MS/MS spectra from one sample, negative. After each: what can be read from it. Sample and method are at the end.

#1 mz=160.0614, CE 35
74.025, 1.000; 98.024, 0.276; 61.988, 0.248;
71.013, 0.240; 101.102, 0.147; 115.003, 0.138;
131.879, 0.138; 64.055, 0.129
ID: Composition C6H10NO4-; not identified further. Retention 1.9 min.
Peaks: 71.013: C3H3O2- loss of C3H7NO2; 74.025: C2H4NO2- loss of C4H6O2; 98.024: C4H4NO2- loss of C2H6O2; 115.003: C4H3O4- loss of C2H7N

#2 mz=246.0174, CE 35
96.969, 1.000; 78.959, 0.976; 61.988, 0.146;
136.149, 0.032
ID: Composition C8H9NO6P-; not identified further. Retention 2.1 min.
Peaks: 78.959: O3P- loss of C8H9NO3; 96.969: H2O4P- loss of C8H7NO2

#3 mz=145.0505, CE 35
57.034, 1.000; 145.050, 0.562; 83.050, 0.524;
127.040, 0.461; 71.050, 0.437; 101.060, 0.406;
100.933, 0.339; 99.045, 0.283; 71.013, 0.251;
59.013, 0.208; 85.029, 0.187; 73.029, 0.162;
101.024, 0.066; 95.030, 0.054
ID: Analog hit: 3-Hydroxyglutaric acid | O=C(O)CC(O)CC(=O)O | [M-H]- | delta -1.9793 | +CH2 -O. (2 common, 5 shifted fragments) So [M-H]- of C6H10O4. The link is tentative. Retention 3.7 min.
Peaks: 57.034: C3H5O- loss of C3H4O3; 59.013: C2H3O2- loss of C4H6O2; 83.050: C5H7O- loss of CH2O3; 85.029: C4H5O2- loss of C2H4O2; 99.045: C5H7O2- loss of CH2O2; 101.024: C4H5O3- loss of C2H4O; 101.060: C5H9O2- loss of CO2; 127.040: C6H7O3- loss of H2O; 145.050: precursor

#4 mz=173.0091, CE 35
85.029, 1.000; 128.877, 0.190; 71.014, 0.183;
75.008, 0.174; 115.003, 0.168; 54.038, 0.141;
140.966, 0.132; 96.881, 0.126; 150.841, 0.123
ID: Likely formula C6H6O6 ([M-H]-, ion C6H5O6-). Retention 1.8 min.
Possible structures for C6H6O6 [M-H]- (probability): Aconitic acid, O=C(O)C=C(CC(=O)O)C(=O)O, p=0.49; 4-(carboxymethoxy)-4-oxobut-2-enoic acid, O=C(O)C=CC(=O)OCC(=O)O, p=0.05; 2,3-dimethylidenebutanediperoxoic acid, C=C(C(=C)C(=O)OO)C(=O)OO, p=0.05; not listed, p=0.41
Peaks: 71.014: C3H3O2- loss of C3H2O4; 75.008: C2H3O3- loss of C4H2O3; 85.029: C4H5O2- loss of C2O4; 115.003: C4H3O4- loss of C2H2O2

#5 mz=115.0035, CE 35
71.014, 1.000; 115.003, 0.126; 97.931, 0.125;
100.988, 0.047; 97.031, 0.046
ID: Composition C4H3O4-; not identified further. Retention 1.9 min.
Peaks: 71.014: C3H3O2- loss of CO2; 100.988: C3HO4- loss of CH2; 115.003: precursor

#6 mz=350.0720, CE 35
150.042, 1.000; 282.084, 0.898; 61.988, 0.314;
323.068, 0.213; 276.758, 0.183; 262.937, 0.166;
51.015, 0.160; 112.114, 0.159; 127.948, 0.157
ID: Composition C11H13N5NaO7-; not identified further. This ion alone may not settle the call. Retention 3.6 min.
Peaks: 150.042: C5H4N5O-; 282.084: C10H12N5O5- loss of CHNaO2

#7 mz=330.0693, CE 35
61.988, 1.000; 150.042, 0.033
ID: Level 4: C10H12N5O8-. Retention 3.9 min.

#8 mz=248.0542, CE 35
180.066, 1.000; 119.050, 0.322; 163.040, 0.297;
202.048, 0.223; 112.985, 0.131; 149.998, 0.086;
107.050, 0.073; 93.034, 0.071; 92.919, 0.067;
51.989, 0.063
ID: Composition C10H11NNaO5-; not identified further. This ion alone may not settle the call. Retention 2.4 min.
Peaks: 93.034: C6H5O- loss of C4H6NNaO4; 107.050: C7H7O- loss of C3H4NNaO4; 112.985: C2H2NaO4- loss of C8H9NO; 119.050: C8H7O- loss of C2H4NNaO4; 163.040: C9H7O3- loss of CH4NNaO2; 180.066: C9H10NO3- loss of CHNaO2; 202.048: C9H9NNaO3- loss of CH2O2

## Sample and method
Sample origin: Vibrio cholerae
MS platform: Thermo Fusion Orbitrap
Material: bacterial cells
Method: rp neg
Strain: N16961 background
Sample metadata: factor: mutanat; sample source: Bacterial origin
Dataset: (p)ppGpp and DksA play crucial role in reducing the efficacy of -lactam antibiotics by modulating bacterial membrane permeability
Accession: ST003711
